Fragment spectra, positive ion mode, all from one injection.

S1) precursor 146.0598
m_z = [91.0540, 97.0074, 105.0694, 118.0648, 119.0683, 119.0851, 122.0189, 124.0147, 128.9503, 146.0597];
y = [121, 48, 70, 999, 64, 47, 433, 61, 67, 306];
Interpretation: Composition C9H8NO+; not identified further. RT = 3.0 min.
Annotated peaks: 146.0597 precursor; 118.0648 C8H8N+ loss of CO; 91.0540 C7H7+ loss of C2HNO

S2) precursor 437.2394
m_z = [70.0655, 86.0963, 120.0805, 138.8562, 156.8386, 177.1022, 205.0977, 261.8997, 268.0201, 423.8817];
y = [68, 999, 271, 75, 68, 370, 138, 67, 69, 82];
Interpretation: C21H33N4O6+; most likely C21H32N4O6 as [M+H]+. No structure assigned. RT = 2.8 min.
Annotated peaks: 205.0977 C11H13N2O2+; 177.1022 C10H13N2O+; 120.0805 C8H10N+; 86.0963 C5H12N+; 70.0655 C4H8N+

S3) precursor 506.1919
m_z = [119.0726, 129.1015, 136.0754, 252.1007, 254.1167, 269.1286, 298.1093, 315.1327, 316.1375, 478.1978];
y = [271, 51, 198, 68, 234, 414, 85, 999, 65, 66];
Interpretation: C27H28N3O7+; most likely C27H27N3O7 as [M+H]+. No structure assigned. RT = 2.5 min.
Annotated peaks: 478.1978 C26H28N3O6+ loss of CO; 315.1327 C17H19N2O4+; 269.1286 C16H17N2O2+; 254.1167 C16H16NO2+; 252.1007 C16H14NO2+; 136.0754 C8H10NO+; 129.1015 C6H13N2O+; 119.0726 C8H9N+•

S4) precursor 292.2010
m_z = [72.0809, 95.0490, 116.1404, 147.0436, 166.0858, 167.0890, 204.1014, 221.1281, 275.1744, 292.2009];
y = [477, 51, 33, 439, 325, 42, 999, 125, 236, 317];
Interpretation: Composition C16H26N3O2+; not identified further. RT = 3.0 min.
Candidates for C16H25N3O2 [M+H]+, with the chance of each: NCCCCNCCCNC(=O)C=Cc1ccc(O)cc1 (in silico), p=13%; p-Coumaroyl spermidine, NCCCNCCCCNC(=O)C=Cc1ccc(O)cc1, p=7%; none of these, p=80%
Annotated peaks: 292.2009 precursor; 275.1744 C16H23N2O2+ loss of NH3; 221.1281 C12H17N2O2+ loss of C4H9N; 204.1014 C12H14NO2+ loss of C4H12N2; 166.0858 C9H12NO2+; 147.0436 C9H7O2+; 95.0490 C6H7O+; 72.0809 C4H10N+

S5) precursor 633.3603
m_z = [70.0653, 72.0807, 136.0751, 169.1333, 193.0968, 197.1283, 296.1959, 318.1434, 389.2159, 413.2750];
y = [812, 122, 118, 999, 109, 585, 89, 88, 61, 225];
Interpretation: C31H49N6O8+; most likely C31H48N6O8 as [M+H]+. No structure assigned. RT = 3.1 min.
Candidates for C31H48N6O8 [M+H]+, with the chance of each: CC(C)C(NC(=O)C(NC(=O)C(NC(=O)C1CCCN1C(=O)C(Cc1ccc(O)cc1)NC(=O)CN)C(C)C)C(C)C)C(=O)O (in silico), p=22%; none of these, p=78%
Annotated peaks: 413.2750 C20H37N4O5+; 389.2159 C19H33O8+; 318.1434 C16H20N3O4+; 296.1959 C15H26N3O3+; 197.1283 C10H17N2O2+; 193.0968 C10H13N2O2+; 169.1333 C9H17N2O+; 136.0751 C8H10NO+; 72.0807 C4H10N+; 70.0653 C4H8N+

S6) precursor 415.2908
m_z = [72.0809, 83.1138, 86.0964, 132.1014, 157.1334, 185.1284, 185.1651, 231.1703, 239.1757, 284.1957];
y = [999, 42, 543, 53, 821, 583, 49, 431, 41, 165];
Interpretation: C20H39N4O5+; most likely C20H38N4O5 as [M+H]+. No structure assigned. RT = 3.0 min.
Candidates for C20H38N4O5 [M+H]+, with the chance of each: CCC(C)C(NC(=O)C(NC(=O)C(NC(=O)C(C)N)C(C)CC)C(C)C)C(=O)O (in silico), p=7%; CCC(C)C(NC(=O)C(C)N)C(=O)NC(C(=O)NC(CC(C)C)C(=O)O)C(C)C (in silico), p=3%; none of these, p=90%
Annotated peaks: 284.1957 C14H26N3O3+; 239.1757 C13H23N2O2+; 231.1703 C11H23N2O3+; 185.1651 C10H21N2O+; 185.1284 C9H17N2O2+; 157.1334 C8H17N2O+; 132.1014 C6H14NO2+; 86.0964 C5H12N+; 72.0809 C4H10N+

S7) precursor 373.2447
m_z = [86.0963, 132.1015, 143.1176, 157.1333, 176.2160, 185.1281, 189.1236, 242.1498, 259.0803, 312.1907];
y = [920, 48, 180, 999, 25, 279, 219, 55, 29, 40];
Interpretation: C17H33N4O5+; most likely C17H32N4O5 as [M+H]+. No structure assigned. RT = 2.7 min.
Annotated peaks: 242.1498 C11H20N3O3+; 189.1236 C8H17N2O3+; 185.1281 C9H17N2O2+; 157.1333 C8H17N2O+; 143.1176 C7H15N2O+; 132.1015 C6H14NO2+; 86.0963 C5H12N+

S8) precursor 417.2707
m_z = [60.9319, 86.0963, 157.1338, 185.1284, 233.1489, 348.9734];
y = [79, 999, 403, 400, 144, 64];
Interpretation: C19H37N4O6+; most likely C19H36N4O6 as [M+H]+. No structure assigned. Likely class: Polypeptides. RT = 2.3 min.
Annotated peaks: 233.1489 C10H21N2O4+; 185.1284 C9H17N2O2+; 157.1338 C8H17N2O+; 86.0963 C5H12N+

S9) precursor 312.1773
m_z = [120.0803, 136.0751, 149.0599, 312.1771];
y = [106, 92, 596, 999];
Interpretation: Composition C14H27NNaO5+; not identified further. Another ion of the same compound would help confirm this. RT = 3.0 min.
Annotated peaks: 312.1771 precursor; 149.0599 C9H9O2+; 136.0751 C8H10NO+; 120.0803 C8H10N+

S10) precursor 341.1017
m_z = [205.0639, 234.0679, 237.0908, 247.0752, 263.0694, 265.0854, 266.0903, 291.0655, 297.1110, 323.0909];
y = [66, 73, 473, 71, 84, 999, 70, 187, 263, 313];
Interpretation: C19H17O6+; most likely C19H16O6 as [M+H]+. No structure assigned. RT = 3.1 min.
Annotated peaks: 323.0909 C19H15O5+ loss of H2O; 297.1110 C18H17O4+ loss of CO2; 291.0655 C18H11O4+ loss of CH6O2; 265.0854 C17H13O3+ loss of C2H4O3; 263.0694 C17H11O3+ loss of C2H6O3; 247.0752 C17H11O2+ loss of C2H6O4; 237.0908 C16H13O2+; 205.0639 C15H9O+

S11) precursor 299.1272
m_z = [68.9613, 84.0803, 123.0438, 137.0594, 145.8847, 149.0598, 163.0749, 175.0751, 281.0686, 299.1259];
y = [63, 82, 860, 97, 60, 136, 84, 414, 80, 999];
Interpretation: Composition C18H19O4+; not identified further. RT = 2.5 min.
Annotated peaks: 299.1259 precursor; 175.0751 C11H11O2+; 163.0749 C10H11O2+; 149.0598 C9H9O2+; 137.0594 C8H9O2+; 123.0438 C7H7O2+

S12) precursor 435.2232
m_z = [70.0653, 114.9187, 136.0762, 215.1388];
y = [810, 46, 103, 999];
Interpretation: C21H31N4O6+; most likely C21H30N4O6 as [M+H]+. No structure assigned. Likely class: Polypeptides. RT = 2.4 min.
Candidates for C21H30N4O6 [M+H]+, with the chance of each: CC(C)C(NC(=O)C1CCCN1C(=O)C(Cc1ccc(O)cc1)NC(=O)CN)C(=O)O (in silico), p=21%; none of these, p=79%
Annotated peaks: 215.1388 C10H19N2O3+; 136.0762 C8H10NO+; 70.0653 C4H8N+

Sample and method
Organism: Mus musculus
MS platform: Q Exactive
Preparation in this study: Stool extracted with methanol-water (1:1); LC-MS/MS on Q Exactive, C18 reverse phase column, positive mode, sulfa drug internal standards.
Run details: method: C18 reverse phase, positive mode, Q Exactive; treatment: MV; strain: C57BL/6N; extract: methanol-water (1:1); latitude and longitude as deposited: 42.06 N, 87.67 W; sleep: ad libitum; material: stool; time: necropsy
Project: ONR Primary - Stool
Repository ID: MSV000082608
